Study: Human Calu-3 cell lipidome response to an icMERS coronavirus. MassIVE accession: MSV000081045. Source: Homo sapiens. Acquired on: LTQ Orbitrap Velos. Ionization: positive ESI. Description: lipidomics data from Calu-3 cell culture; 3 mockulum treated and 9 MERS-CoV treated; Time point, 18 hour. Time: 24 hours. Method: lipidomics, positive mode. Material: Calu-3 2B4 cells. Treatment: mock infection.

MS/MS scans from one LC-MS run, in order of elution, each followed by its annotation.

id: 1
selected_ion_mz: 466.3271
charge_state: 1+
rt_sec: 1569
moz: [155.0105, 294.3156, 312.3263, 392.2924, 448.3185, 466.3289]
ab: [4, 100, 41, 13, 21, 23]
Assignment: C23H49NO6P+; most likely C23H48NO6P as [M+H]+. No structure assigned. Estimated probability 0.98.
Fragment ions: 466.3289 C23H49NO6P+ precursor | 448.3185 C23H47NO5P+ (H2O lost) | 392.2924 C20H43NO4P+ (C3H6O2 lost) | 312.3263 C20H42NO+ | 294.3156 C20H40N+ | 155.0105 C3H8O5P+

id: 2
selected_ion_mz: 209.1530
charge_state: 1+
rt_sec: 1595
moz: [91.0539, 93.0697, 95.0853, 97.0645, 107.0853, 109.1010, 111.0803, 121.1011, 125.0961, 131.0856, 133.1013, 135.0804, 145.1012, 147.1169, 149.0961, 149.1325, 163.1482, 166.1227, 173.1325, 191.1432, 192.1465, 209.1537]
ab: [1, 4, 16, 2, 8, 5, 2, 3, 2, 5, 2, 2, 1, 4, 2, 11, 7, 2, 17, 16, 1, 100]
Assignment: Ion formula C13H21O2+; adduct and structure open. Estimated probability 1.00.
Fragment ions: 209.1537 C13H21O2+ precursor | 191.1432 C13H19O+ (H2O lost) | 173.1325 C13H17+ (2 H2O lost) | 163.1482 C12H19+ (CH2O2 lost) | 149.1325 C11H17+ (C2H4O2 lost) | 149.0961 C10H13O+ (C3H8O lost) | 147.1169 C11H15+ (C2H6O2 lost) | 145.1012 C11H13+ (C2H8O2 lost) | 135.0804 C9H11O+ (C4H10O lost) | 133.1013 C10H13+ (C3H8O2 lost) | 131.0856 C10H11+ (C3H10O2 lost) | 125.0961 C8H13O+ (C5H8O lost) | 121.1011 C9H13+ (C4H8O2 lost) | 111.0803 C7H11O+ (C6H10O lost) | 109.1010 C8H13+ | 107.0853 C8H11+ | 97.0645 C6H9O+ | 95.0853 C7H11+ | 93.0697 C7H9+ | 91.0539 C7H7+

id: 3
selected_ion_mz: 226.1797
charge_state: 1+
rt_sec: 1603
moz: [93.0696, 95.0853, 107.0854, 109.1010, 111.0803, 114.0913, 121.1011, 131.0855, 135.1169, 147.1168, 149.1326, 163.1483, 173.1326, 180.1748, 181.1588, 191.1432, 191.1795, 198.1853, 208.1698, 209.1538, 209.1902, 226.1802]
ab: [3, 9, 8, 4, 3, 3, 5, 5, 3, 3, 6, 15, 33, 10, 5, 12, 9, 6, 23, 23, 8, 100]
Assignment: Ion formula C13H24NO2+; adduct and structure open. Estimated probability 1.00.
Fragment ions: 226.1802 C13H24NO2+ precursor | 209.1538 C13H21O2+ (NH3 lost) | 208.1698 C13H22NO+ (H2O lost) | 198.1853 C12H24NO+ (CO lost) | 191.1432 C13H19O+ (H2O + NH3 lost) | 181.1588 C12H21O+ (CH3NO lost) | 180.1748 C12H22N+ (CH2O2 lost) | 173.1326 C13H17+ (2 H2O + NH3 lost) | 163.1483 C12H19+ (CH5NO2 lost) | 149.1326 C11H17+ (C2H7NO2 lost) | 147.1168 C11H15+ (C2H9NO2 lost) | 135.1169 C10H15+ (C3H9NO2 lost) | 131.0855 C10H11+ (C3H13NO2 lost) | 121.1011 C9H13+ | 114.0913 C6H12NO+ | 111.0803 C7H11O+ | 109.1010 C8H13+ | 107.0854 C8H11+ | 95.0853 C7H11+ | 93.0696 C7H9+

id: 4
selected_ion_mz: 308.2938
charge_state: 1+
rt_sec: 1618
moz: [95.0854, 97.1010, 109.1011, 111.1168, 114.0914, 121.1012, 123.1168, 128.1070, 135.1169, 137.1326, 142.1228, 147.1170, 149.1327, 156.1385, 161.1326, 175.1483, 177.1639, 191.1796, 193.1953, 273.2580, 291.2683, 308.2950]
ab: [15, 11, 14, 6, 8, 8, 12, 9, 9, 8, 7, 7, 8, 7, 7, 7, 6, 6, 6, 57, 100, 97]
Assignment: Ion formula C20H38NO+; adduct and structure open. Estimated probability 0.99.
Fragment ions: 308.2950 C20H38NO+ precursor | 291.2683 C20H35O+ (NH3 lost) | 273.2580 C20H33+ (H2O + NH3 lost) | 193.1953 C14H25+ | 191.1796 C14H23+ | 177.1639 C13H21+ | 161.1326 C12H17+ | 156.1385 C9H18NO+ | 149.1327 C11H17+ | 147.1170 C11H15+ | 142.1228 C8H16NO+ | 137.1326 C10H17+ | 135.1169 C10H15+ | 128.1070 C7H14NO+ | 123.1168 C9H15+ | 121.1012 C9H13+ | 114.0914 C6H12NO+ | 111.1168 C8H15+ | 109.1011 C8H13+ | 97.1010 C7H13+ | 95.0854 C7H11+

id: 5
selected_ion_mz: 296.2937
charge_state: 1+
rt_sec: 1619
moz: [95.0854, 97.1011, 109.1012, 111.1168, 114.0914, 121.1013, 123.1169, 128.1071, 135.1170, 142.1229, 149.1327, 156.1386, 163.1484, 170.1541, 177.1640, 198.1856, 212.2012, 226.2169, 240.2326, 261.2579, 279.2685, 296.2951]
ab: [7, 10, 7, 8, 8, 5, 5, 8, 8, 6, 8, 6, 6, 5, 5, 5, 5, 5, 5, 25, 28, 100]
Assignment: Ion formula C19H38NO+; adduct and structure open. Estimated probability 1.00.
Fragment ions: 296.2951 C19H38NO+ precursor | 279.2685 C19H35O+ (NH3 lost) | 261.2579 C19H33+ (H2O + NH3 lost) | 240.2326 C15H30NO+ (C4H8 lost) | 226.2169 C14H28NO+ (C5H10 lost) | 212.2012 C13H26NO+ (C6H12 lost) | 198.1856 C12H24NO+ (C7H14 lost) | 170.1541 C10H20NO+ | 156.1386 C9H18NO+ | 149.1327 C11H17+ | 142.1229 C8H16NO+ | 135.1170 C10H15+ | 128.1071 C7H14NO+ | 123.1169 C9H15+ | 121.1013 C9H13+ | 114.0914 C6H12NO+ | 111.1168 C8H15+ | 109.1012 C8H13+ | 97.1011 C7H13+ | 95.0854 C7H11+
